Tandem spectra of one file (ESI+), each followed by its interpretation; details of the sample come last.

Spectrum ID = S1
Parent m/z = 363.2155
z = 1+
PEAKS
81.0705 0.57 <C6H9+>;
83.0133 0.38 <C4H3O2+>;
93.0703 0.47 <C7H9+>;
95.0860 0.75 <C7H11+>;
105.0702 0.38 <C8H9+>;
107.0859 0.74 <C8H11+>;
109.0651 0.31 <C7H9O+>;
109.1015 0.51 <C8H13+>;
113.0599 0.34 <C6H9O2+>;
119.0857 0.64 <C9H11+>;
121.1013 0.59 <C9H13+>;
123.0806 0.55 <C8H11O+>;
123.1169 0.24 <C9H15+>;
133.1012 0.52 <C10H13+>;
135.0805 0.26 <C9H11O+>;
135.1168 0.25 <C10H15+>;
137.0961 0.28 <C9H13O+>;
139.1117 0.24 <C9H15O+>;
145.1012 0.28 <C11H13+>;
147.1169 0.39 <C11H15+>;
149.1325 0.31 <C11H17+>;
159.1167 0.25 <C12H15+>;
161.1325 0.23 <C12H17+>;
165.1274 1.00 <C11H17O+>;
171.1175 0.25 <C13H15+>;
189.1638 0.52 <C14H21+>;
203.1795 0.63 <C15H23+>;
329.1750 0.35 <C20H25O4+ (loss of CH6O)>
END
Ion formula probably C21H31O5+. tR 10.7 min.

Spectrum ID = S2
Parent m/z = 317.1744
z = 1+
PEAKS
79.0549 0.25 <C6H7+>;
81.0705 0.59 <C6H9+>;
91.0547 0.35 <C7H7+>;
93.0704 0.45 <C7H9+>;
95.0860 0.75 <C7H11+>;
105.0703 0.54 <C8H9+>;
107.0859 0.30 <C8H11+>;
109.0651 0.24 <C7H9O+>;
109.1016 0.38 <C8H13+>;
119.0858 0.43 <C9H11+>;
121.0650 0.45 <C8H9O+>;
121.1014 0.25 <C9H13+>;
131.0856 0.31 <C10H11+>;
133.0649 0.56 <C9H9O+>;
133.1012 0.22 <C10H13+>;
135.0805 0.17 <C9H11O+>;
145.1012 0.35 <C11H13+>;
147.0805 0.37 <C10H11O+>;
147.1169 0.23 <C11H15+>;
157.1012 0.22 <C12H13+>;
159.0805 0.27 <C11H11O+>;
161.0960 0.21;
173.0963 0.26 <C12H13O+>;
213.1275 0.18;
253.1588 0.18;
271.1694 0.33;
299.1652 0.19;
317.1754 1.00 <C19H25O4+ (precursor)>
END
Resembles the [M+H]+ spectrum of 3-HYDROXY-4-(SUCCIN-2-YL)-CARYOLANE delta-LACTONE (CC12CCC3C(CC3(C)C)C3(C1)OC(=O)CC(C(=O)O)C3CC2, m/z 321.2060); the precursor differs by -H4. Likely C19H24O4, observed as [M+H]+. The formula is firmer than the structure. tR 10.8 min.

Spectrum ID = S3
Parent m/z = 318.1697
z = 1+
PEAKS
81.0704 0.20 <C6H9+>;
93.0703 0.22 <C7H9+>;
95.0860 0.23 <C7H11+>;
107.0859 0.19 <C8H11+>;
109.0651 0.54 <C7H9O+>;
109.1014 0.27 <C8H13+>;
123.0442 0.28 <C7H7O2+>;
123.0805 0.22 <C8H11O+>;
134.0600 0.20 <C8H8NO+>;
138.0549 0.56 <C7H8NO2+>;
149.0960 0.97 <C10H13O+>;
166.0498 0.21 <C8H8NO3+>;
168.0658 0.18 <C8H10NO3+>;
176.0705 0.35 <C10H10NO2+>;
178.0860 0.24 <C10H12NO2+>;
188.0704 0.24 <C11H10NO2+>;
192.0654 0.25 <C10H10NO3+>;
200.1068 0.22 <C13H14NO+>;
211.0753 0.31;
213.0781 0.20 <C13H11NO2+•>;
228.1017 1.00 <C14H14NO2+ (loss of C4H10O2)>;
244.1330 0.73 <C15H18NO2+ (loss of C3H6O2)>;
258.1486 0.35 <C16H20NO2+ (loss of C2H4O2)>;
260.1279 0.24 <C15H18NO3+ (loss of C3H6O)>;
268.1331 0.40 <C17H18NO2+ (loss of CH6O2)>;
286.1434 0.87 <C17H20NO3+ (loss of CH4O)>;
303.1463 0.21 <C17H21NO4+•>;
318.1700 0.86 <C18H24NO4+ (precursor)>
END
Ion formula C18H24NO4+; adduct and structure open. tR 10.6 min.

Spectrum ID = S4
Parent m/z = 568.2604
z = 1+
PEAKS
75.0446 0.05 <C3H7O2+>;
81.0705 0.05 <C6H9+>;
91.0547 0.07 <C7H7+>;
93.0704 0.10 <C7H9+>;
95.0860 0.06 <C7H11+>;
105.0703 0.10 <C8H9+>;
107.0859 0.21 <C8H11+>;
109.0652 0.05 <C7H9O+>;
109.1016 0.05 <C8H13+>;
117.0702 0.05 <C9H9+>;
119.0858 0.11 <C9H11+>;
129.0702 0.05 <C10H9+>;
131.0857 0.11 <C10H11+>;
133.1012 0.06 <C10H13+>;
145.1013 0.06 <C11H13+>;
157.1010 0.06 <C12H13+>;
159.0808 0.06 <C11H11O+>;
159.1168 0.30 <C12H15+>;
172.0882 0.14 <C10H10N3+>;
187.1117 0.12 <C13H15O+>;
205.0977 0.06 <C11H13N2O2+>;
351.0881 0.05;
475.2204 0.16 <C26H32N2NaO5+ (loss of C2H7NO3)>;
477.2355 0.09 <C26H34N2NaO5+ (loss of C2H5NO3)>;
507.2466 0.88 <C27H36N2NaO6+ (loss of CH3NO2)>;
524.2733 0.17 <C27H39N3NaO6+ (loss of CO2)>;
536.2597 0.07;
568.2615 1.00 <C28H39N3NaO8+ (precursor)>
END
Ion C28H39N3NaO8+, likely [M+Na]+ of C28H39N3O8; structure open. tR 10.5 min.
Chance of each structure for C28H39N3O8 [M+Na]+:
- COC1C=CC=C(C)C(=O)NC2=CC(=O)C(N)=C(CC(C)CC(OC)C(O)C(C)C=C(C)C1OC(N)=O)C2=O: 0.15
- other: 0.85

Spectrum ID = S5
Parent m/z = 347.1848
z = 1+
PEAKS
81.0704 0.15 <C6H9+>;
83.0133 0.38 <C4H3O2+>;
91.0547 0.10 <C7H7+>;
93.0704 0.20 <C7H9+>;
95.0860 0.19 <C7H11+>;
105.0702 0.19 <C8H9+>;
107.0859 0.27 <C8H11+>;
109.0650 0.10 <C7H9O+>;
109.1015 0.13 <C8H13+>;
119.0857 0.23 <C9H11+>;
121.0650 0.11 <C8H9O+>;
121.1014 0.22 <C9H13+>;
123.0806 0.11 <C8H11O+>;
131.0856 0.09 <C10H11+>;
133.1012 0.25 <C10H13+>;
135.1169 0.09 <C10H15+>;
143.0340 0.11 <C6H7O4+>;
145.1012 0.14 <C11H13+>;
147.1168 0.19 <C11H15+>;
159.1168 0.13 <C12H15+>;
161.0960 0.14 <C11H13O+>;
161.1324 0.13 <C12H17+>;
171.1167 0.14 <C13H15+>;
185.1326 0.12 <C14H17+>;
189.1274 0.22 <C13H17O+>;
203.1431 1.00 <C14H19O+>;
329.1739 0.17;
347.1831 0.48 <C20H27O5+ (precursor)>
END
Ion formula C20H27O5+; adduct and structure open. tR 10.7 min.

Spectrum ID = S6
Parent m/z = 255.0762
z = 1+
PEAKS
181.0759 0.27 <C12H9N2+ (loss of C2H2O3)>;
209.0707 0.07 <C13H9N2O+ (loss of CH2O2)>;
227.0813 1.00 <C13H11N2O2+ (loss of CO)>;
255.0761 0.74 <C14H11N2O3+ (precursor)>
END
Ion C14H11N2O3+, likely [M+H]+ of C14H10N2O3; structure open. tR 10.5 min.
Chance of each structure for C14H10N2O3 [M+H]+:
- 9H-Pyrido(3,4-b)indole-3-carboxylic acid, 1-acetyl-, CC(=O)c1nc(C(=O)O)cc2c1[nH]c1ccccc12: 0.15
- O=C(O)c1cc2c([nH]c3ccccc32)c(C=CO)n1 (in silico): 0.05
- 5-methyl-4-oxo-1H-1,10-phenanthroline-2-carboxylic acid, Cc1cc2cccnc2c2[nH]c(C(=O)O)cc(=O)c12: 0.03
- other: 0.77

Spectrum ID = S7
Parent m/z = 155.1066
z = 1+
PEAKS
71.0498 0.06 <C4H7O+ (loss of C5H8O)>;
72.9378 0.06;
81.0341 0.07 <C5H5O+ (loss of C4H10O)>;
81.0704 0.15 <C6H9+ (loss of C3H6O2)>;
93.0703 0.05 <C7H9+ (loss of C2H6O2)>;
95.0496 0.16 <C6H7O+ (loss of C3H8O)>;
95.0859 0.17 <C7H11+ (loss of C2H4O2)>;
99.0444 0.11 <C5H7O2+ (loss of C4H8)>;
107.0858 0.04 <C8H11+ (loss of CH4O2)>;
109.0651 0.05 <C7H9O+ (loss of C2H6O)>;
109.1015 1.00 <C8H13+ (loss of CH2O2)>;
113.9639 0.06;
131.9743 0.04;
137.0960 0.19 <C9H13O+ (loss of H2O)>;
155.1066 0.07 <C9H15O2+ (precursor)>
END
Ion C9H15O2+, likely [M+H]+ of C9H14O2; structure open. tR 10.8 min.
Chance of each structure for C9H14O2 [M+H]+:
- 2-nonen-4-olide, CCCCCC1C=CC(=O)O1: 0.25
- 2-butan-2-yl-2,3-dihydropyran-6-one, CCC(C)C1CC=CC(=O)O1: 0.05
- 2-butyl-3-methyl-2H-furan-5-one, CCCCC1OC(=O)C=C1C: 0.03
- other: 0.67

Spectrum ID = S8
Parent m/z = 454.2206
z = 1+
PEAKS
79.0548 0.28 <C6H7+>;
91.0547 0.52 <C7H7+>;
93.0704 0.56 <C7H9+>;
95.0860 0.39 <C7H11+>;
105.0702 0.51 <C8H9+>;
107.0859 0.91 <C8H11+>;
109.0651 0.39 <C7H9O+>;
119.0858 0.58 <C9H11+>;
121.0650 0.48 <C8H9O+>;
129.0700 0.25 <C10H9+>;
131.0856 0.47 <C10H11+>;
135.0805 0.25 <C9H11O+>;
145.1012 0.31 <C11H13+>;
147.0803 0.34 <C10H11O+>;
149.0961 0.57 <C10H13O+>;
152.0342 1.00 <C7H6NO3+>;
154.0497 0.30 <C7H8NO3+>;
159.0806 0.28 <C11H11O+>;
159.1168 0.93 <C12H15+>;
172.0883 0.50 <C12H12O+•>;
173.0962 0.26 <C12H13O+>;
175.0754 0.25 <C11H11O2+>;
176.0706 0.25 <C10H10NO2+>;
187.1118 0.62 <C13H15O+>;
206.1174 0.27 <C12H16NO2+>;
218.0812 0.26 <C12H12NO3+>;
422.1913 0.34;
454.2235 0.69 <C26H32NO6+ (precursor)>
END
Ion formula C26H32NO6+; adduct and structure open. tR 10.7 min.

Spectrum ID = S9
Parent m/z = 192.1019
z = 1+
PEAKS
91.0546 0.03 <C7H7+>;
115.0544 0.06 <C9H7+ (loss of C2H7NO2)>;
117.0701 0.04 <C9H9+ (loss of C2H5NO2)>;
119.0857 0.04 <C9H11+ (loss of C2H3NO2)>;
120.0890 0.05;
132.0807 0.24 <C9H10N+ (loss of C2H4O2)>;
145.0647 0.07 <C10H9O+ (loss of CH5NO)>;
146.1047 0.06;
147.0803 0.18 <C10H11O+ (loss of CH3NO)>;
160.0518 0.14 <C10H8O2+•>;
160.0749 0.06;
175.0753 0.78 <C11H11O2+ (loss of NH3)>;
177.0782 0.06;
192.1017 1.00 <C11H14NO2+ (precursor)>
END
Ion formula C11H14NO2+; adduct and structure open. tR 10.6 min.

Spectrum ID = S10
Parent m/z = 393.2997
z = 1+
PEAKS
81.0705 0.08 <C6H9+>;
93.0704 0.06 <C7H9+>;
95.0860 0.12 <C7H11+>;
99.0809 0.27 <C6H11O+>;
105.0702 0.06 <C8H9+>;
107.0859 0.16 <C8H11+>;
109.0651 0.06 <C7H9O+>;
109.1015 0.09 <C8H13+>;
119.0857 0.09 <C9H11+>;
121.1013 0.10 <C9H13+>;
123.1170 0.07 <C9H15+>;
125.0962 1.00 <C8H13O+>;
127.1119 0.17 <C8H15O+>;
133.1012 0.06 <C10H13+>;
135.0805 0.09 <C9H11O+>;
135.1168 0.06 <C10H15+>;
137.0961 0.05 <C9H13O+>;
145.1012 0.07 <C11H13+>;
147.1168 0.13 <C11H15+>;
155.1065 0.06 <C9H15O2+>;
159.1169 0.05 <C12H15+>;
161.1324 0.06 <C12H17+>;
165.1274 0.11 <C11H17O+>;
173.1327 0.04 <C13H17+>;
175.1483 0.04 <C13H19+>;
187.1482 0.07 <C14H19+>;
205.1587 0.25 <C14H21O+>;
375.2894 0.10 <C24H39O3+ (loss of H2O)>
END
Ion formula C24H41O4+; adduct and structure open. tR 10.9 min.

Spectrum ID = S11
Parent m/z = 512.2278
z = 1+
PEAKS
91.0547 0.28 <C7H7+>;
93.0703 0.23 <C7H9+>;
95.0496 0.20 <C6H7O+>;
105.0702 0.26 <C8H9+>;
107.0858 0.24 <C8H11+>;
109.0651 0.30 <C7H9O+>;
117.0700 0.19 <C9H9+>;
119.0857 0.54 <C9H11+>;
121.0649 0.18 <C8H9O+>;
123.0442 0.26 <C7H7O2+>;
131.0856 0.34 <C10H11+>;
138.0550 0.18 <C7H8NO2+>;
145.1011 0.22 <C11H13+>;
147.0804 0.32 <C10H11O+>;
152.0342 0.28 <C7H6NO3+>;
154.0497 0.20 <C7H8NO3+>;
157.1010 0.21 <C12H13+>;
159.0805 0.32 <C11H11O+>;
159.1168 1.00 <C12H15+>;
169.1012 0.21 <C13H13+>;
172.0882 0.60 <C12H12O+•>;
173.0961 0.35 <C12H13O+>;
175.1118 0.18 <C12H15O+>;
176.0705 0.20 <C10H10NO2+>;
187.1117 0.79 <C13H15O+>;
199.1118 0.24 <C14H15O+>;
201.1266 0.20;
480.2009 0.24
END
Ion formula probably C28H34NO8+. tR 10.5 min.

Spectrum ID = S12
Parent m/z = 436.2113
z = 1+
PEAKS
91.0547 0.16 <C7H7+>;
93.0703 0.17 <C7H9+>;
95.0860 0.19 <C7H11+>;
105.0702 0.19 <C8H9+>;
107.0859 0.28 <C8H11+>;
109.1015 0.23 <C8H13+>;
119.0857 0.23 <C9H11+>;
123.0442 0.48 <C7H7O2+>;
124.0474 0.16;
125.0962 0.15 <C8H13O+>;
138.0549 0.37 <C7H8NO2+>;
141.0181 0.24 <C6H5O4+>;
159.0804 0.18 <C11H11O+>;
159.1169 0.16 <C12H15+>;
168.0659 0.22 <C8H10NO3+>;
173.0959 0.18 <C12H13O+>;
176.0696 0.19;
185.0960 0.23 <C13H13O+>;
186.0999 0.22;
215.0860 0.26 <C17H11+>;
261.0910 0.36 <C18H13O2+>;
270.1570 0.21;
277.0856 0.25 <C18H13O3+>;
285.0910 0.23;
289.0857 1.00 <C19H13O3+>;
377.1937 0.17;
405.1888 0.38;
419.1974 0.18
END
Ion formula C26H30NO5+; adduct and structure open. Another ion of the same compound would help confirm this. tR 10.6 min.

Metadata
Sample origin: Streptomyces sp. 11-1-2
Instrument: Q Exactive
Strain: 11-1-2
Medium: modified maltose-yeast extract-malt extract agar
Genotype: wild type
Material: agar culture ethyl acetate extract
Time: 14 days
Project: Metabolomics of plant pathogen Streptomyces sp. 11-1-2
Tags: Streptomyces, Phytotoxin, Plant pathogen, metabolomics
